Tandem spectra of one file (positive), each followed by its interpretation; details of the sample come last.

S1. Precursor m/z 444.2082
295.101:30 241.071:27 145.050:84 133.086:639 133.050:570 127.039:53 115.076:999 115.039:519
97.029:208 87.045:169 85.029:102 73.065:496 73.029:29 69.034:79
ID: C17H34NO12+; most likely C17H30O12 as [M+NH4]+. No structure assigned. RT 2.1 min.
Peak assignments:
- 145.050 = C6H9O4+
- 133.086 = C6H13O3+
- 133.050 = C5H9O4+
- 115.076 = C6H11O2+
- 115.039 = C5H7O3+
- 97.029 = C5H5O2+
- 87.045 = C4H7O2+
- 85.029 = C4H5O2+
- 73.065 = C4H9O+
- 69.034 = C4H5O+

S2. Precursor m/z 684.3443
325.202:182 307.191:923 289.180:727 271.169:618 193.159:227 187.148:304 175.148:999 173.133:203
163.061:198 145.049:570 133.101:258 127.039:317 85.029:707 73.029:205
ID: C30H54NO16+; most likely C30H50O16 as [M+NH4]+. No structure assigned. RT 2.1 min.
Peak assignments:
- 325.202 = C18H29O5+
- 307.191 = C18H27O4+
- 289.180 = C18H25O3+
- 271.169 = C18H23O2+
- 193.159 = C13H21O+
- 187.148 = C14H19+
- 175.148 = C13H19+
- 173.133 = C13H17+
- 163.061 = C6H11O5+
- 145.049 = C6H9O4+
- 133.101 = C10H13+
- 85.029 = C4H5O2+
- 73.029 = C3H5O2+

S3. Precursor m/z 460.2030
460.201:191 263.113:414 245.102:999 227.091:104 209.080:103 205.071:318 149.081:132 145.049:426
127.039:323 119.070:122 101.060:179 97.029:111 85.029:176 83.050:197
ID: C17H34NO13+; most likely C17H30O13 as [M+NH4]+. No structure assigned. RT 2.3 min.
Peak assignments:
- 460.201 = precursor
- 263.113 = C11H19O7+
- 245.102 = C11H17O6+
- 227.091 = C11H15O5+
- 209.080 = C11H13O4+
- 205.071 = C8H13O6+
- 149.081 = C6H13O4+
- 145.049 = C6H9O4+
- 119.070 = C5H11O3+
- 101.060 = C5H9O2+
- 97.029 = C5H5O2+
- 85.029 = C4H5O2+
- 83.050 = C5H7O+

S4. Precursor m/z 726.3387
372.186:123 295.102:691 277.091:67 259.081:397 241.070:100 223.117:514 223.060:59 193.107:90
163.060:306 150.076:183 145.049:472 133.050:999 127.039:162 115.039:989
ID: No confident match or formula. RT 2.4 min.

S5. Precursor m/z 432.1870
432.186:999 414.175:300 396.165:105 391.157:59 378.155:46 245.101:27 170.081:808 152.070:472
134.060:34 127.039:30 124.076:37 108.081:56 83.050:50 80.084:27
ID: C19H30NO10+; most likely C19H29NO10 as [M+H]+. No structure assigned. RT 2.6 min.
Peak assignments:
- 432.186 = precursor
- 414.175 = C19H28NO9+
- 396.165 = C19H26NO8+
- 378.155 = C19H24NO7+
- 170.081 = C8H12NO3+
- 152.070 = C8H10NO2+
- 134.060 = C8H8NO+
- 124.076 = C7H10NO+
- 108.081 = C7H10N+
- 83.050 = C5H7O+

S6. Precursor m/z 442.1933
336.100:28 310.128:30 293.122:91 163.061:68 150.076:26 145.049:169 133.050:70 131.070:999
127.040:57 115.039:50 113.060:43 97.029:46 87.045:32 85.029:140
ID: C17H32NO12+; most likely C17H28O12 as [M+NH4]+. No structure assigned. RT 2.7 min.
Peak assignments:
- 163.061 = C6H11O5+
- 145.049 = C6H9O4+
- 133.050 = C5H9O4+
- 131.070 = C6H11O3+
- 115.039 = C5H7O3+
- 113.060 = C6H9O2+
- 97.029 = C5H5O2+
- 85.029 = C4H5O2+

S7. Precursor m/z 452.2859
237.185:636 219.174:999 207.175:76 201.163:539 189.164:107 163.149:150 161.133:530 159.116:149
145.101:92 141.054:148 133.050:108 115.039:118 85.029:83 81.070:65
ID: C21H42NO9+; most likely C21H38O9 as [M+NH4]+. No structure assigned. RT 3.0 min.
Peak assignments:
- 237.185 = C15H25O2+
- 219.174 = C15H23O+
- 207.175 = C14H23O+
- 201.163 = C15H21+
- 189.164 = C14H21+
- 163.149 = C12H19+
- 161.133 = C12H17+
- 159.116 = C12H15+
- 145.101 = C11H13+
- 141.054 = C7H9O3+
- 133.050 = C5H9O4+
- 115.039 = C5H7O3+
- 85.029 = C4H5O2+
- 81.070 = C6H9+

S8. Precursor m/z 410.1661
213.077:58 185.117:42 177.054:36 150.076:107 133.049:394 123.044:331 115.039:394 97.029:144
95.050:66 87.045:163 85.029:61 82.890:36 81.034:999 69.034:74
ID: C16H28NO11+; most likely C16H24O11 as [M+NH4]+. No structure assigned. RT 3.0 min.
Structure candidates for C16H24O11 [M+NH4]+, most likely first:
- 6% OCC1(O)COC(OCC2OC(OCc3ccco3)C(O)C(O)C2O)C1O (in silico)
- 3% OC1COC(OCC2OC(OCc3ccco3)C(O)C(O)C2O)C(O)C1O (in silico)
- 3% OC1COC(OCC2OC(OCc3ccoc3)C(O)C(O)C2O)C(O)C1O (in silico)
- 88% none of these
Peak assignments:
- 213.077 = C10H13O5+
- 185.117 = C10H17O3+
- 150.076 = C5H12NO4+
- 133.049 = C5H9O4+
- 123.044 = C7H7O2+
- 115.039 = C5H7O3+
- 97.029 = C5H5O2+
- 95.050 = C6H7O+
- 87.045 = C4H7O2+
- 85.029 = C4H5O2+
- 81.034 = C5H5O+
- 69.034 = C4H5O+

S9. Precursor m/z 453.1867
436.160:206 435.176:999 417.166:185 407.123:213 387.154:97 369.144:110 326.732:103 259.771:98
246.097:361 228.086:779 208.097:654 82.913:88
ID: Tentative composition C21H29N2O9+. RT 3.1 min.
Peak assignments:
- 436.160 = C21H26NO9+
- 435.176 = C21H27N2O8+
- 417.166 = C21H25N2O7+
- 407.123 = C19H21NO9+•
- 387.154 = C20H23N2O6+
- 369.144 = C20H21N2O5+
- 246.097 = C10H16NO6+
- 228.086 = C10H14NO5+
- 208.097 = C11H14NO3+

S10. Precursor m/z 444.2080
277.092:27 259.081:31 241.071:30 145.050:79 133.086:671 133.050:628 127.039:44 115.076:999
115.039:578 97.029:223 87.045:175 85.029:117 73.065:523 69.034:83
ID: C17H34NO12+; most likely C17H30O12 as [M+NH4]+. No structure assigned. RT 3.3 min.
Peak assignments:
- 145.050 = C6H9O4+
- 133.086 = C6H13O3+
- 133.050 = C5H9O4+
- 115.076 = C6H11O2+
- 115.039 = C5H7O3+
- 97.029 = C5H5O2+
- 87.045 = C4H7O2+
- 85.029 = C4H5O2+
- 73.065 = C4H9O+
- 69.034 = C4H5O+

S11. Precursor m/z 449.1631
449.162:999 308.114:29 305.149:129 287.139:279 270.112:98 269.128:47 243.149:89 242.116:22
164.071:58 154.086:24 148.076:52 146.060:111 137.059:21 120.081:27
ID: Unassigned. RT 3.3 min.

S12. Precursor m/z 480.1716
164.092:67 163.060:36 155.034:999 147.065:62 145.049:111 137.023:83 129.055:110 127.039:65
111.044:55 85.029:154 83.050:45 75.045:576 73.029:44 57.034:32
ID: C19H30NO13+; most likely C19H26O13 as [M+NH4]+. No structure assigned. RT 3.4 min.
Peak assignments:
- 164.092 = C6H14NO4+
- 155.034 = C7H7O4+
- 147.065 = C6H11O4+
- 145.049 = C6H9O4+
- 137.023 = C7H5O3+
- 129.055 = C6H9O3+
- 111.044 = C6H7O2+
- 85.029 = C4H5O2+
- 83.050 = C5H7O+
- 75.045 = C3H7O2+
- 73.029 = C3H5O2+

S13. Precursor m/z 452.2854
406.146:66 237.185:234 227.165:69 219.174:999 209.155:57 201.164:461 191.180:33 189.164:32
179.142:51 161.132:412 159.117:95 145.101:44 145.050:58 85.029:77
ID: C21H42NO9+; most likely C21H38O9 as [M+NH4]+. No structure assigned. RT 3.4 min.
Peak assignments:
- 237.185 = C15H25O2+
- 227.165 = C13H23O3+
- 219.174 = C15H23O+
- 209.155 = C13H21O2+
- 201.164 = C15H21+
- 179.142 = C12H19O+
- 161.132 = C12H17+
- 159.117 = C12H15+
- 145.101 = C11H13+
- 145.050 = C6H9O4+
- 85.029 = C4H5O2+

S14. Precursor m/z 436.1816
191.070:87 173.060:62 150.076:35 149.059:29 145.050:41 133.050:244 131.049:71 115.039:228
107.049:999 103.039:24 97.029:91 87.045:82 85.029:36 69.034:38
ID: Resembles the [M+NH4]+ spectrum of a known compound (CC(CCc1ccc(O)cc1)OC1OC(COC2OCC(O)(CO)C2O)C(O)C(O)C1O, m/z 478.2283); the precursor differs by -C3H6. So [M+NH4]+ of C18H26O11. The formula is firmer than the structure. RT 3.5 min.
Peak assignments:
- 191.070 = C11H11O3+
- 173.060 = C11H9O2+
- 150.076 = C5H12NO4+
- 149.059 = C9H9O2+
- 145.050 = C6H9O4+
- 133.050 = C5H9O4+
- 131.049 = C9H7O+
- 115.039 = C5H7O3+
- 107.049 = C7H7O+
- 103.039 = C4H7O3+
- 97.029 = C5H5O2+
- 87.045 = C4H7O2+
- 85.029 = C4H5O2+
- 69.034 = C4H5O+

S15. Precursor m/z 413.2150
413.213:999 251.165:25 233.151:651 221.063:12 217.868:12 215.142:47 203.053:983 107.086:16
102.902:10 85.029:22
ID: Ion formula C19H34NaO8+; adduct and structure open. RT 3.7 min.
Peak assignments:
- 413.213 = precursor
- 233.151 = C13H22NaO2+
- 215.142 = C15H19O+
- 203.053 = C6H12NaO6+

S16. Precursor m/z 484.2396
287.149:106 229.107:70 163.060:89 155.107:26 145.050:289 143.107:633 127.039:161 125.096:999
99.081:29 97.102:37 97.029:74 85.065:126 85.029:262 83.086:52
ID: C20H38NO12+; most likely C20H34O12 as [M+NH4]+. No structure assigned. RT 3.7 min.
Peak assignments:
- 287.149 = C14H23O6+
- 229.107 = C11H17O5+
- 163.060 = C6H11O5+
- 145.050 = C6H9O4+
- 143.107 = C8H15O2+
- 125.096 = C8H13O+
- 97.029 = C5H5O2+
- 85.065 = C5H9O+
- 85.029 = C4H5O2+
- 83.086 = C6H11+

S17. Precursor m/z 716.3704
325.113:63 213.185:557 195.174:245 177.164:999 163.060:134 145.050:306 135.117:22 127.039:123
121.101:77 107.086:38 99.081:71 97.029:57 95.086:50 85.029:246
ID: C31H58NO17+; most likely C31H54O17 as [M+NH4]+. No structure assigned. RT 3.8 min.
Peak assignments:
- 325.113 = C12H21O10+
- 213.185 = C13H25O2+
- 195.174 = C13H23O+
- 177.164 = C13H21+
- 163.060 = C6H11O5+
- 145.050 = C6H9O4+
- 121.101 = C9H13+
- 99.081 = C6H11O+
- 97.029 = C5H5O2+
- 95.086 = C7H11+
- 85.029 = C4H5O2+

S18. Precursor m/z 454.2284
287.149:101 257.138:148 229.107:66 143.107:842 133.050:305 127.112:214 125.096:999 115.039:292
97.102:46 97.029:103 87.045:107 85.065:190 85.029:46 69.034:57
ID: C19H36NO11+; most likely C19H32O11 as [M+NH4]+. No structure assigned. RT 3.8 min.
Structure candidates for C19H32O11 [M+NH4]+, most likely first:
- 15% CC(=O)CCC=C(C)COC1OC(COC2OCC(O)(CO)C2O)C(O)C(O)C1O (in silico)
- 85% none of these
Peak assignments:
- 287.149 = C14H23O6+
- 257.138 = C13H21O5+
- 229.107 = C11H17O5+
- 143.107 = C8H15O2+
- 133.050 = C5H9O4+
- 127.112 = C8H15O+
- 125.096 = C8H13O+
- 115.039 = C5H7O3+
- 97.102 = C7H13+
- 97.029 = C5H5O2+
- 87.045 = C4H7O2+
- 85.065 = C5H9O+
- 85.029 = C4H5O2+
- 69.034 = C4H5O+

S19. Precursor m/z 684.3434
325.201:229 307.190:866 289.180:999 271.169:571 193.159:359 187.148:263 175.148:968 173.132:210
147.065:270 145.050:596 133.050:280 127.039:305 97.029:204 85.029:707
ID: C30H54NO16+; most likely C30H50O16 as [M+NH4]+. No structure assigned. RT 3.8 min.
Peak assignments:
- 325.201 = C18H29O5+
- 307.190 = C18H27O4+
- 289.180 = C18H25O3+
- 271.169 = C18H23O2+
- 193.159 = C13H21O+
- 187.148 = C14H19+
- 175.148 = C13H19+
- 173.132 = C13H17+
- 147.065 = C6H11O4+
- 145.050 = C6H9O4+
- 133.050 = C5H9O4+
- 97.029 = C5H5O2+
- 85.029 = C4H5O2+

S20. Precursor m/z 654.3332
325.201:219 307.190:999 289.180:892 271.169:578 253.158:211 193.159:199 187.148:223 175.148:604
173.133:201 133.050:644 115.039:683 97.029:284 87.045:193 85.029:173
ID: C29H52NO15+; most likely C29H48O15 as [M+NH4]+. No structure assigned. RT 3.9 min.
Peak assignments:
- 325.201 = C18H29O5+
- 307.190 = C18H27O4+
- 289.180 = C18H25O3+
- 271.169 = C18H23O2+
- 253.158 = C18H21O+
- 193.159 = C13H21O+
- 187.148 = C14H19+
- 175.148 = C13H19+
- 173.133 = C13H17+
- 133.050 = C5H9O4+
- 115.039 = C5H7O3+
- 97.029 = C5H5O2+
- 87.045 = C4H7O2+
- 85.029 = C4H5O2+

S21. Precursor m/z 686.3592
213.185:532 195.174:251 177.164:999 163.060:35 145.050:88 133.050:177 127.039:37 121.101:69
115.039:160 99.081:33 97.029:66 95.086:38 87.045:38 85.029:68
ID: C30H56NO16+; most likely C30H52O16 as [M+NH4]+. No structure assigned. Likely class: Prenol lipids. RT 3.9 min.
Peak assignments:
- 213.185 = C13H25O2+
- 195.174 = C13H23O+
- 177.164 = C13H21+
- 145.050 = C6H9O4+
- 133.050 = C5H9O4+
- 121.101 = C9H13+
- 115.039 = C5H7O3+
- 97.029 = C5H5O2+
- 85.029 = C4H5O2+

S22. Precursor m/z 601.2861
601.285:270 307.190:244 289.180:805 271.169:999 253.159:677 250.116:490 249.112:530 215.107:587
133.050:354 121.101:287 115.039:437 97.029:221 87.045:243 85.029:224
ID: Ion formula C29H45O13+; adduct and structure open. RT 4.0 min.
Peak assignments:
- 601.285 = precursor
- 307.190 = C18H27O4+
- 289.180 = C18H25O3+
- 271.169 = C18H23O2+
- 253.159 = C18H21O+
- 249.112 = C14H17O4+
- 215.107 = C14H15O2+
- 133.050 = C5H9O4+
- 121.101 = C9H13+
- 115.039 = C5H7O3+
- 97.029 = C5H5O2+
- 87.045 = C4H7O2+
- 85.029 = C4H5O2+

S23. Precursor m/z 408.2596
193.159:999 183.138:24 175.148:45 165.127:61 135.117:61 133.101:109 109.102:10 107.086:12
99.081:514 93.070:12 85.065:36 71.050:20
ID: C19H38NO8+; most likely C19H34O8 as [M+NH4]+. No structure assigned. RT 4.0 min.
Peak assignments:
- 193.159 = C13H21O+
- 175.148 = C13H19+
- 165.127 = C11H17O+
- 135.117 = C10H15+
- 133.101 = C10H13+
- 99.081 = C6H11O+

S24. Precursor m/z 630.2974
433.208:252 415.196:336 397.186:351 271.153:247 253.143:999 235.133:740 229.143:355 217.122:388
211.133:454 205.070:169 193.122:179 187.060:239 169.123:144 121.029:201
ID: C26H48NO16+; most likely C26H44O16 as [M+NH4]+. No structure assigned. RT 4.1 min.
Peak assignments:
- 433.208 = C20H33O10+
- 271.153 = C14H23O5+
- 253.143 = C14H21O4+
- 235.133 = C14H19O3+
- 229.143 = C12H21O4+
- 217.122 = C14H17O2+
- 211.133 = C12H19O3+
- 205.070 = C8H13O6+
- 193.122 = C12H17O2+
- 187.060 = C8H11O5+
- 169.123 = C10H17O2+
- 121.029 = C7H5O2+

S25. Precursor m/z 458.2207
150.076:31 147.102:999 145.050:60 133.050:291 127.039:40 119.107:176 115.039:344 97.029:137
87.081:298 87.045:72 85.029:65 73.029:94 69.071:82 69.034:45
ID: C18H36NO12+; most likely C18H32O12 as [M+NH4]+. No structure assigned. RT 4.2 min.
Peak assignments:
- 147.102 = C7H15O3+
- 145.050 = C6H9O4+
- 133.050 = C5H9O4+
- 119.107 = C6H15O2+
- 115.039 = C5H7O3+
- 97.029 = C5H5O2+
- 87.081 = C5H11O+
- 87.045 = C4H7O2+
- 85.029 = C4H5O2+
- 73.029 = C3H5O2+
- 69.071 = C5H9+
- 69.034 = C4H5O+

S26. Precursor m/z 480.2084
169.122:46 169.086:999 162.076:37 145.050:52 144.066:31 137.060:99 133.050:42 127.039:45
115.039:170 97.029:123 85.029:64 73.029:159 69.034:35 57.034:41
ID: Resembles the [M+NH4]+ spectrum of Gaultherin (COC(=O)c1ccccc1OC1OC(COC2OCC(O)C(O)C2O)C(O)C(O)C1O, m/z 464.1763); the precursor differs by +CH4. Likely C20H30O12, observed as [M+NH4]+. Treat the relationship as a lead only. RT 4.2 min.
Peak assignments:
- 169.086 = C9H13O3+
- 145.050 = C6H9O4+
- 137.060 = C8H9O2+
- 133.050 = C5H9O4+
- 115.039 = C5H7O3+
- 97.029 = C5H5O2+
- 85.029 = C4H5O2+
- 73.029 = C3H5O2+
- 69.034 = C4H5O+
- 57.034 = C3H5O+

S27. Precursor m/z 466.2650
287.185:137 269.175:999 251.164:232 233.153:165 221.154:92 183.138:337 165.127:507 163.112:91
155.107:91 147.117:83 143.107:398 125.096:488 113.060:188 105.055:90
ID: C21H40NO10+; most likely C21H36O10 as [M+NH4]+. No structure assigned. RT 4.2 min.
Peak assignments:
- 287.185 = C15H27O5+
- 269.175 = C15H25O4+
- 251.164 = C15H23O3+
- 233.153 = C15H21O2+
- 221.154 = C14H21O2+
- 183.138 = C11H19O2+
- 165.127 = C11H17O+
- 163.112 = C11H15O+
- 155.107 = C9H15O2+
- 147.117 = C11H15+
- 143.107 = C8H15O2+
- 125.096 = C8H13O+
- 113.060 = C6H9O2+
- 105.055 = C4H9O3+

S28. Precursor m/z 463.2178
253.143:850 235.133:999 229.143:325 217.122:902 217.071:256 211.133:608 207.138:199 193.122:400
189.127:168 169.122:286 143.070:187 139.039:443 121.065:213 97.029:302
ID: Ion formula C21H35O11+; adduct and structure open. RT 4.3 min.
Peak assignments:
- 253.143 = C14H21O4+
- 235.133 = C14H19O3+
- 229.143 = C12H21O4+
- 217.122 = C14H17O2+
- 217.071 = C9H13O6+
- 211.133 = C12H19O3+
- 207.138 = C13H19O2+
- 193.122 = C12H17O2+
- 189.127 = C13H17O+
- 169.122 = C10H17O2+
- 143.070 = C7H11O3+
- 139.039 = C7H7O3+
- 121.065 = C8H9O+
- 97.029 = C5H5O2+

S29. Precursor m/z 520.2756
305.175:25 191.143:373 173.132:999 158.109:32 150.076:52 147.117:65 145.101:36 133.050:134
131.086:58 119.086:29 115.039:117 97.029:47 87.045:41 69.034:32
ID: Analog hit: a known compound | CC(C=CC1(O)C(C)CC(=O)CC1(C)C)OC1OC(COC2OCC(O)C(O)C2O)C(O)C(O)C1O | [M+NH4]+ | delta -18.0106 | -H2O. That gives C24H42NO11+. The formula is firmer than the structure. RT 4.4 min.
Peak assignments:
- 191.143 = C13H19O+
- 173.132 = C13H17+
- 133.050 = C5H9O4+
- 119.086 = C9H11+
- 115.039 = C5H7O3+
- 97.029 = C5H5O2+
- 87.045 = C4H7O2+
- 69.034 = C4H5O+

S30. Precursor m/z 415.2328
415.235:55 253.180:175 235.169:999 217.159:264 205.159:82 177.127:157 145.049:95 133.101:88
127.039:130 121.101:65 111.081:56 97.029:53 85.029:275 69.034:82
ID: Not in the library, but it fragments like icariside B5 (CC1=CC(=O)CC(C)(C)C1(O)CCC(C)OC1OC(CO)C(O)C(O)C1O) offset by +26.0157 = +C2H2. Likely C21H34O8, observed as [M+H]+. Treat the relationship as a lead only. RT 4.4 min.
Peak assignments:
- 415.235 = precursor
- 253.180 = C15H25O3+
- 235.169 = C15H23O2+
- 217.159 = C15H21O+
- 177.127 = C12H17O+
- 145.049 = C6H9O4+
- 133.101 = C10H13+
- 121.101 = C9H13+
- 111.081 = C7H11O+
- 85.029 = C4H5O2+
- 69.034 = C4H5O+

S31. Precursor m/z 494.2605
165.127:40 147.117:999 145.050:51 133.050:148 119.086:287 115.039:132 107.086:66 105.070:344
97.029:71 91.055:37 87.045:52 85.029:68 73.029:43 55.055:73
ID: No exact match. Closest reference: a known compound, CC(=CCC(COC1OC(CO)C(O)C(O)C1O)C(C)C(=O)O)CC1CC(C)C(=O)O1 ([M+NH4]+ 464.2490), shifted by +30.0106 (+CH2O). That gives C22H36O11 ([M+NH4]+). The formula is firmer than the structure. RT 4.5 min.
Peak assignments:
- 147.117 = C11H15+
- 119.086 = C9H11+
- 115.039 = C5H7O3+
- 107.086 = C8H11+
- 105.070 = C8H9+
- 91.055 = C7H7+
- 87.045 = C4H7O2+
- 85.029 = C4H5O2+
- 55.055 = C4H7+

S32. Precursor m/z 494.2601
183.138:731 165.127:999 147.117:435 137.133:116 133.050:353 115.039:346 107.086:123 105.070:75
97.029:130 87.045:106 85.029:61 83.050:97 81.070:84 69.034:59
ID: Level 3: related to the [M+NH4]+ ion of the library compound, CC(O)C=CC1C(C)CC(OC2OC(COC3OCC(O)(CO)C3O)C(O)C(O)C2O)CC1(C)C, with -C2H6 (-30.0470 Da). So [M+NH4]+ of C22H36O11. The scaffold is a hypothesis. RT 4.9 min.
Peak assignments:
- 183.138 = C11H19O2+
- 165.127 = C11H17O+
- 147.117 = C11H15+
- 137.133 = C10H17+
- 133.050 = C5H9O4+
- 115.039 = C5H7O3+
- 107.086 = C8H11+
- 105.070 = C8H9+
- 97.029 = C5H5O2+
- 87.045 = C4H7O2+
- 85.029 = C4H5O2+
- 81.070 = C6H9+
- 69.034 = C4H5O+

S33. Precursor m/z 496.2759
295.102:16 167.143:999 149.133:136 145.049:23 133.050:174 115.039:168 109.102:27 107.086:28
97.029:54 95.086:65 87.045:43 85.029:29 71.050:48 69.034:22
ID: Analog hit: a known compound | CC(O)C=CC1C(C)CC(OC2OC(COC3OCC(O)(CO)C3O)C(O)C(O)C2O)CC1(C)C | [M+NH4]+ | delta -28.0313 | -C2H4. Ion C22H42NO11+, neutral C22H38O11. The scaffold is a hypothesis. RT 4.9 min.
Peak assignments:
- 295.102 = C11H19O9+
- 167.143 = C11H19O+
- 149.133 = C11H17+
- 145.049 = C6H9O4+
- 133.050 = C5H9O4+
- 115.039 = C5H7O3+
- 109.102 = C8H13+
- 107.086 = C8H11+
- 97.029 = C5H5O2+
- 95.086 = C7H11+
- 87.045 = C4H7O2+
- 85.029 = C4H5O2+
- 69.034 = C4H5O+

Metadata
Species: Dischidia major
Mass spectrometer: Orbitrap Fusion
Setting: botanical garden, adult live plants
Material: leaf
Study: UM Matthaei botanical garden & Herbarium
